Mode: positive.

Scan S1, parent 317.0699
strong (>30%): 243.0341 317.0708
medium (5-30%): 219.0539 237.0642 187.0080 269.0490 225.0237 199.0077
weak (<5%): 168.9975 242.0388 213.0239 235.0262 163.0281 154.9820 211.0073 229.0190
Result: Not annotated. It comes off at 1.8 min.

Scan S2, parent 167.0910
strong (>30%): 75.0441 [C3H7O2+ (C3H8O3 lost)] 57.0338 [C3H5O+] 84.9597 105.9630
medium (5-30%): 93.0546 [C3H9O3+ (C3H6O2 lost)] 125.9535 119.0359 107.0856 149.0128 87.0441 [C4H7O2+ (C2H8O3 lost)] 107.0492 131.0015 121.1011 131.0705 [C6H11O3+ (2 H2O lost)] 102.9702 120.0807 149.0963 167.0920 [precursor] 119.0704 [C5H11O3+ (CH4O2 lost)] 149.0811 [C6H13O4+ (H2O lost)] 143.9971 144.9790
Result: Ion C6H15O5+, likely [M+H]+ of C6H14O5; structure open. Estimated probability 0.96. It comes off at 1.8 min.
Candidates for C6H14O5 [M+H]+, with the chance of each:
  Diglycerol, OCC(O)COCC(O)CO: 0.48
  not listed: 0.52

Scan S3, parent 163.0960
strong (>30%): 89.0596 [C4H9O2+ (C3H6O2 lost)] 71.0492 [C4H7O+ (C3H8O3 lost)] 57.0338 [C3H5O+] 75.0441 [C3H7O2+ (C4H8O2 lost)] 131.0703 [C6H11O3+ (CH4O lost)] 59.0494 [C3H7O+]
medium (5-30%): 87.0441 [C4H7O2+ (C3H8O2 lost)] 105.0335 163.0966 [precursor] 121.9579 145.0076 73.0648 [C4H9O+ (C3H6O3 lost)] 83.0491 [C5H7O+ (C2H8O3 lost)]
weak (<5%): 85.0648 151.0183 97.0075 101.0597 [C5H9O2+ (C2H6O2 lost)] 139.9821 103.0752 [C5H11O2+ (C2H4O2 lost)] 119.0359 145.0860 113.0595 [C6H9O2+ (CH6O2 lost)]
Result: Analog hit: Ethylene glycol diglycidyl ether | C(COCC1CO1)OCC1CO1 | [M+H]+ | delta -12.0000 | -C. (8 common, 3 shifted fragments) Likely C7H14O4, observed as [M+H]+. The link is tentative. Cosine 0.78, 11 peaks. It comes off at 1.8 min.

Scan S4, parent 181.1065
strong (>30%): 89.0597 [C4H9O2+ (C3H8O3 lost)] 71.0492 [C4H7O+] 59.0494 [C3H7O+] 57.0338 [C3H5O+]
medium (5-30%): 75.0441 [C3H7O2+] 131.0702 [C6H11O3+ (CH6O2 lost)] 87.0441 [C4H7O2+ (C3H10O3 lost)] 107.0702 [C4H11O3+ (C3H6O2 lost)] 93.0549 [C3H9O3+ (C4H8O2 lost)]
weak (<5%): 83.0491 [C5H7O+ (C2H10O4 lost)] 73.0649 181.1065 [precursor] 163.0186
Result: The ion is C7H17O5+. Likely class: Glycerolipids. Estimated probability 1.00. It comes off at 1.8 min.

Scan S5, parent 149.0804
strong (>30%): 57.0338 [C3H5O+ (C3H8O3 lost)] 75.0440 [C3H7O2+ (C3H6O2 lost)]
medium (5-30%): 87.0441 [C4H7O2+ (C2H6O2 lost)] 111.0470 149.0810 [precursor] 131.0702 [C6H11O3+ (H2O lost)] 59.0494 [C3H7O+ (C3H6O3 lost)] 119.0704 [C5H11O3+ (CH2O lost)] 101.0597 [C5H9O2+ (CH4O2 lost)]
weak (<5%): 131.0017 112.0461 83.0492 [C5H7O+ (CH6O3 lost)] 130.0080 97.0077 130.9668 112.9906
Result: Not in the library, but it fragments like Ethylene glycol diglycidyl ether (C(COCC1CO1)OCC1CO1) offset by -26.0157 = -C2H2. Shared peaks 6, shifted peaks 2. Formula C6H12O4, [M+H]+. The link is tentative. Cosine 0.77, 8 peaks. It comes off at 1.8 min.

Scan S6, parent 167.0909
strong (>30%): 75.0441 [C3H7O2+ (C3H8O3 lost)] 57.0338 [C3H5O+] 84.9596 93.0546 [C3H9O3+ (C3H6O2 lost)] 105.9629
medium (5-30%): 125.9536 149.0119 107.0855 102.9702 87.0441 [C4H7O2+ (C2H8O3 lost)] 121.1014 131.0014 120.0808 149.0962 93.0700 131.0702 [C6H11O3+ (2 H2O lost)] 119.0704 [C5H11O3+ (CH4O2 lost)] 144.9787 167.0913 [precursor] 101.0598 [C5H9O2+ (CH6O3 lost)] 149.9529 107.0492
Result: Ion C6H15O5+, likely [M+H]+ of C6H14O5; structure open. Estimated probability 0.96. It comes off at 1.9 min.
Candidates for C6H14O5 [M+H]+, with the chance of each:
  Diglycerol, OCC(O)COCC(O)CO: 0.48
  not listed: 0.52

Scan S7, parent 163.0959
strong (>30%): 89.0596 [C4H9O2+ (C3H6O2 lost)] 71.0492 [C4H7O+ (C3H8O3 lost)] 57.0338 [C3H5O+] 75.0440 [C3H7O2+ (C4H8O2 lost)] 131.0703 [C6H11O3+ (CH4O lost)]
medium (5-30%): 59.0494 [C3H7O+] 87.0440 [C4H7O2+ (C3H8O2 lost)] 105.0334 163.0965 [precursor] 121.9577 73.0648 [C4H9O+ (C3H6O3 lost)] 145.0076 83.0491 [C5H7O+ (C2H8O3 lost)]
weak (<5%): 85.0647 101.0597 [C5H9O2+ (C2H6O2 lost)] 97.0075 103.0752 [C5H11O2+ (C2H4O2 lost)] 151.0184 139.9826
Result: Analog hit: Ethylene glycol diglycidyl ether | C(COCC1CO1)OCC1CO1 | [M+H]+ | delta -12.0000 | -C. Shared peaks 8, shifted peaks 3. Likely C7H14O4, observed as [M+H]+. Treat the relationship as a lead only. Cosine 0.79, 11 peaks. It comes off at 1.9 min.

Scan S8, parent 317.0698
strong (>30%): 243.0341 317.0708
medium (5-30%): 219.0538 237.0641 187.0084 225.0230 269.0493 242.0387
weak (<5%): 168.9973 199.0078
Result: No annotation. It comes off at 1.9 min.

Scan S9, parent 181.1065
strong (>30%): 89.0596 [C4H9O2+ (C3H8O3 lost)] 71.0492 [C4H7O+] 57.0338 [C3H5O+] 59.0494 [C3H7O+] 75.0440 [C3H7O2+]
medium (5-30%): 87.0440 [C4H7O2+ (C3H10O3 lost)] 131.0704 [C6H11O3+ (CH6O2 lost)]
weak (<5%): 83.0492 [C5H7O+ (C2H10O4 lost)] 73.0647 107.0701 93.0545 181.1066 [precursor]
Result: Ion C7H17O5+, likely [M+H]+ of C7H16O5; structure open. Likely class: Glycerolipids. Estimated probability 0.99. It comes off at 1.9 min.
Candidates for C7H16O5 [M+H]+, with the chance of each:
  3-(2-hydroxy-3-methoxypropoxy)propane-1,2-diol, COCC(O)COCC(O)CO: 0.16
  3-[(2S)-3-hydroxy-2-methoxypropoxy]propane-1,2-diol, COC(CO)COCC(O)CO: 0.12
  COCC(CO)OC(CO)CO (in silico): 0.05
  2-(2-hydroxy-3-methoxypropoxy)propane-1,3-diol, COCC(O)COC(CO)CO: 0.04
  not listed: 0.63

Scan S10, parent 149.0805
strong (>30%): 57.0338 [C3H5O+ (C3H8O3 lost)] 75.0441 [C3H7O2+ (C3H6O2 lost)]
medium (5-30%): 87.0441 [C4H7O2+ (C2H6O2 lost)] 131.0703 [C6H11O3+ (H2O lost)] 111.0471 149.0812 [precursor] 59.0494 [C3H7O+ (C3H6O3 lost)] 101.0597 [C5H9O2+ (CH4O2 lost)] 97.0075 131.0016 119.0703 [C5H11O3+ (CH2O lost)]
weak (<5%): 104.0392 112.0458 130.0079 130.9665 95.0340 112.9910 83.0491 113.9637 89.9400
Result: The ion is C6H13O4+. Estimated probability 1.00. It comes off at 1.9 min.

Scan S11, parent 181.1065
strong (>30%): 89.0597 [C4H9O2+ (C3H8O3 lost)] 71.0492 [C4H7O+] 57.0338 [C3H5O+] 59.0494 [C3H7O+] 75.0441 [C3H7O2+]
medium (5-30%): 163.0178 139.9239 87.0440 [C4H7O2+ (C3H10O3 lost)] 131.0703 [C6H11O3+ (CH6O2 lost)] 145.0077
weak (<5%): 93.0546 83.0491 107.0703 111.9680 73.0650 140.0407
Result: Ion C7H17O5+, likely [M+H]+ of C7H16O5; structure open. Likely class: Glycerolipids. Estimated probability 1.00. It comes off at 2.0 min.
Candidates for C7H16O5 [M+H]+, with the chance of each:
  3-(2-hydroxy-3-methoxypropoxy)propane-1,2-diol, COCC(O)COCC(O)CO: 0.16
  3-[(2S)-3-hydroxy-2-methoxypropoxy]propane-1,2-diol, COC(CO)COCC(O)CO: 0.12
  COCC(CO)OC(CO)CO (in silico): 0.05
  2-(2-hydroxy-3-methoxypropoxy)propane-1,3-diol, COCC(O)COC(CO)CO: 0.04
  not listed: 0.63

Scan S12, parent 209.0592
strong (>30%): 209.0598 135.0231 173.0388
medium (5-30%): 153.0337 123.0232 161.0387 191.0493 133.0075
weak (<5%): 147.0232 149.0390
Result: Level 4: C14H9O2+. It comes off at 2.0 min.

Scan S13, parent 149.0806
strong (>30%): 57.0338 [C3H5O+ (C3H8O3 lost)] 75.0440 [C3H7O2+ (C3H6O2 lost)]
medium (5-30%): 87.0440 [C4H7O2+ (C2H6O2 lost)] 131.0701 [C6H11O3+ (H2O lost)] 149.0811 [precursor] 59.0494 [C3H7O+ (C3H6O3 lost)] 97.0075 119.0701 [C5H11O3+ (CH2O lost)] 130.0080 101.0597 [C5H9O2+ (CH4O2 lost)] 130.9663 131.9297 131.0015 90.9033 83.0492 [C5H7O+ (CH6O3 lost)]
weak (<5%): 56.9651 112.9910 107.9503 113.9640 120.0237 121.0283 89.9401
Result: The ion is C6H13O4+. Estimated probability 1.00. It comes off at 2.0 min.

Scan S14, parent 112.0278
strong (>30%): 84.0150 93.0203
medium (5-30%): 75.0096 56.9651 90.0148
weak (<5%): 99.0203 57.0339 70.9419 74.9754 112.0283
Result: No annotation. It comes off at 2.1 min.

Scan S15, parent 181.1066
strong (>30%): 89.0596 [C4H9O2+ (C3H8O3 lost)] 71.0492 [C4H7O+] 57.0338 [C3H5O+] 59.0494 [C3H7O+] 163.0179 75.0441 [C3H7O2+] 139.9240
medium (5-30%): 181.1073 [precursor] 145.0076 87.0441 [C4H7O2+ (C3H10O3 lost)] 111.9685 131.0701 [C6H11O3+ (CH6O2 lost)] 157.9344 107.0701 [C4H11O3+ (C3H6O2 lost)] 116.9720 93.0546 [C3H9O3+ (C4H8O2 lost)] 140.0408 158.0482 56.9651
weak (<5%): 157.9738 135.0323 151.0181
Result: Ion C7H17O5+, likely [M+H]+ of C7H16O5; structure open. Likely class: Glycerolipids. Estimated probability 0.99. It comes off at 2.1 min.
Candidates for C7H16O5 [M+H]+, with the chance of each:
  3-(2-hydroxy-3-methoxypropoxy)propane-1,2-diol, COCC(O)COCC(O)CO: 0.16
  3-[(2S)-3-hydroxy-2-methoxypropoxy]propane-1,2-diol, COC(CO)COCC(O)CO: 0.12
  COCC(CO)OC(CO)CO (in silico): 0.05
  2-(2-hydroxy-3-methoxypropoxy)propane-1,3-diol, COCC(O)COC(CO)CO: 0.04
  not listed: 0.63

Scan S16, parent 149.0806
strong (>30%): 57.0338 [C3H5O+ (C3H8O3 lost)] 75.0441 [C3H7O2+ (C3H6O2 lost)] 87.0441 [C4H7O2+ (C2H6O2 lost)]
medium (5-30%): 131.0703 [C6H11O3+ (H2O lost)] 149.0811 [precursor] 97.0075 59.0494 [C3H7O+ (C3H6O3 lost)] 130.0082 119.0701 [C5H11O3+ (CH2O lost)] 120.0235 101.0598 [C5H9O2+ (CH4O2 lost)] 131.0013 121.0278
weak (<5%): 93.0700 130.9664 90.9033 131.9299 112.0284 112.9911 88.0757 89.9401 56.9652
Result: The ion is C6H13O4+. Estimated probability 0.99. It comes off at 2.1 min.

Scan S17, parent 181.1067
strong (>30%): 89.0596 [C4H9O2+ (C3H8O3 lost)] 71.0492 [C4H7O+] 163.0178 57.0338 [C3H5O+] 59.0494 [C3H7O+] 139.9239 75.0441 [C3H7O2+]
medium (5-30%): 145.0075 157.9347 111.9683 56.9651 116.9720 131.0702 [C6H11O3+ (CH6O2 lost)] 158.0478 87.0441 [C4H7O2+ (C3H10O3 lost)] 97.9912 107.0698 [C4H11O3+ (C3H6O2 lost)] 135.0318 140.0411 139.9633 139.9881 139.0222
Result: Ion C7H17O5+, likely [M+H]+ of C7H16O5; structure open. Likely class: Glycerolipids. Estimated probability 0.97. It comes off at 2.2 min.
Candidates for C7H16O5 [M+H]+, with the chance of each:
  3-(2-hydroxy-3-methoxypropoxy)propane-1,2-diol, COCC(O)COCC(O)CO: 0.16
  3-[(2S)-3-hydroxy-2-methoxypropoxy]propane-1,2-diol, COC(CO)COCC(O)CO: 0.12
  COCC(CO)OC(CO)CO (in silico): 0.05
  2-(2-hydroxy-3-methoxypropoxy)propane-1,3-diol, COCC(O)COC(CO)CO: 0.04
  not listed: 0.63

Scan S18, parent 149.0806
strong (>30%): 57.0338 [C3H5O+ (C3H8O3 lost)] 75.0441 [C3H7O2+ (C3H6O2 lost)]
medium (5-30%): 87.0441 [C4H7O2+ (C2H6O2 lost)] 131.0702 [C6H11O3+ (H2O lost)] 149.0810 [precursor] 97.0075 119.0706 [C5H11O3+ (CH2O lost)] 59.0494 [C3H7O+ (C3H6O3 lost)] 120.0236 101.0597 [C5H9O2+ (CH4O2 lost)] 130.0078 121.0284 130.9662
weak (<5%): 107.9502 93.0698 121.0648 131.0016 83.0490 122.0190 84.0152 56.9651
Result: The ion is C6H13O4+. Estimated probability 0.99. It comes off at 2.3 min.

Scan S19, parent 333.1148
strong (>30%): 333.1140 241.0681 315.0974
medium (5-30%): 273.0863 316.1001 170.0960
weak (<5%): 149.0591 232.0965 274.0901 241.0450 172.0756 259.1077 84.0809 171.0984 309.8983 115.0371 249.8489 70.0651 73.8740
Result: No confident match or formula. It comes off at 2.3 min.

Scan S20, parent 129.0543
strong (>30%): 57.0338 [C3H5O+ (C3H4O2 lost)] 129.0545 [precursor] 73.0284 [C3H5O2+ (C3H4O lost)]
medium (5-30%): 55.0182 [C3H3O+ (C3H6O2 lost)]
weak (<5%): 84.0149 93.0202 83.0490 95.0168 83.0856 55.0545 87.0441
Result: The ion is C6H9O3+. Estimated probability 0.99. It comes off at 2.4 min.

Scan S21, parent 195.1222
strong (>30%): 71.0492 [C4H7O+] 89.0597 [C4H9O2+] 57.0338 [C3H5O+] 59.0494 [C3H7O+] 75.0441 [C3H7O2+] 85.0648 [C5H9O+]
medium (5-30%): 112.9910 103.0753 [C5H11O2+ (C3H8O3 lost)] 131.0016 113.9637 87.0441 [C4H7O2+] 131.0703 [C6H11O3+ (C2H8O2 lost)] 73.0648 [C4H9O+] 109.9588 149.0122 133.0860 [C6H13O3+ (C2H6O2 lost)] 83.0491 [C5H7O+]
weak (<5%): 107.0704 [C4H11O3+ (C4H8O2 lost)] 131.9741 153.9483 135.0440
Result: Ion C8H19O5+, likely [M+H]+ of C8H18O5; structure open. Estimated probability 0.97. It comes off at 2.4 min.
Candidates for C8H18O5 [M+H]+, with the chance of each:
  3-(2,3-dimethoxypropoxy)propane-1,2-diol, COCC(COCC(O)CO)OC: 0.14
  3-(3-hydroxy-2-methoxypropoxy)-2-methoxypropan-1-ol, COC(CO)COCC(CO)OC: 0.05
  1-(2-hydroxy-3-methoxypropoxy)-3-methoxypropan-2-ol, COCC(O)COCC(O)COC: 0.04
  2-(1-hydroxy-3-methoxypropan-2-yl)oxy-3-methoxypropan-1-ol, COCC(CO)OC(CO)COC: 0.03
  3-(1,3-dimethoxypropan-2-yloxy)propane-1,2-diol, COCC(COC)OCC(O)CO: 0.03
  not listed: 0.71

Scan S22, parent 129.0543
strong (>30%): 57.0338 [C3H5O+ (C3H4O2 lost)] 129.0546 [precursor] 73.0284 [C3H5O2+ (C3H4O lost)]
medium (5-30%): 55.0182 [C3H3O+ (C3H6O2 lost)] 84.0149 93.0203 86.0115 95.0167
weak (<5%): 86.0063 112.0996 83.0854 83.0492 96.0247 75.0098 56.9651 85.0172 84.0444 97.0075 55.0545 85.0129 87.0442
Result: The ion is C6H9O3+. Estimated probability 0.99. It comes off at 2.5 min.

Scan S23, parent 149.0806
strong (>30%): 57.0338 [C3H5O+ (C3H8O3 lost)] 75.0441 [C3H7O2+ (C3H6O2 lost)] 87.0441 [C4H7O2+ (C2H6O2 lost)]
medium (5-30%): 149.0812 [precursor] 97.0078 131.0703 [C6H11O3+ (H2O lost)] 130.0078 59.0494 [C3H7O+ (C3H6O3 lost)] 121.0283 120.0231 93.0697 131.0497 119.0703 [C5H11O3+ (CH2O lost)] 101.0597 [C5H9O2+ (CH4O2 lost)] 107.9599 121.1014 88.0755 84.0149 105.9630
weak (<5%): 122.0192 103.0538 83.0491
Result: The ion is C6H13O4+. Estimated probability 0.99. It comes off at 2.6 min.

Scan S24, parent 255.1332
strong (>30%): 134.0963 [C9H12N+] 192.1018 [C11H14NO2+ (CH5NO2 lost)] 197.1283 [C10H17N2O2+ (C2H2O2 lost)] 209.1284 [C11H17N2O2+ (CH2O2 lost)]
medium (5-30%): 191.1177 [C11H15N2O+ (CH2O2 + H2O lost)] 84.0808 [C5H10N+] 146.0963 [C10H12N+] 255.1347 [precursor] 174.0912 [C11H12NO+ (CH7NO3 lost)] 130.0863 [C6H12NO2+] 173.1075 [C11H13N2+ (CH6O4 lost)] 162.0914 [C10H12NO+ (C2H7NO3 lost)] 176.1068 [C11H14NO+ (CH5NO3 lost)] 237.1236 [C12H17N2O3+ (H2O lost)]
weak (<5%): 148.1118 [C10H14N+] 164.1068 213.0738 163.1228
Result: Ion C12H19N2O4+, likely [M+H]+ of C12H18N2O4; structure open. Estimated probability 0.99. It comes off at 2.6 min.
Candidates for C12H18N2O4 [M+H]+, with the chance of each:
  pyrraline, NC(CCCCn1c(C=O)ccc1CO)C(=O)O: 0.09
  NC(CCCCn1cccc1C(=O)CO)C(=O)O (in silico): 0.05
  not listed: 0.86

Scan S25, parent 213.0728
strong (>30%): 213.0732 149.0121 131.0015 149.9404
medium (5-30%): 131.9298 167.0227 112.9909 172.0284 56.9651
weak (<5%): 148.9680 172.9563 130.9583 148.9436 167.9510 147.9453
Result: No annotation. It comes off at 2.6 min.

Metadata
Organism: Loxodonta africana
Mass spectrometer: Q Exactive
Method: LC-MS/MS, Q Exactive, DDA
Material: feces
Extract: 50% methanol
Study: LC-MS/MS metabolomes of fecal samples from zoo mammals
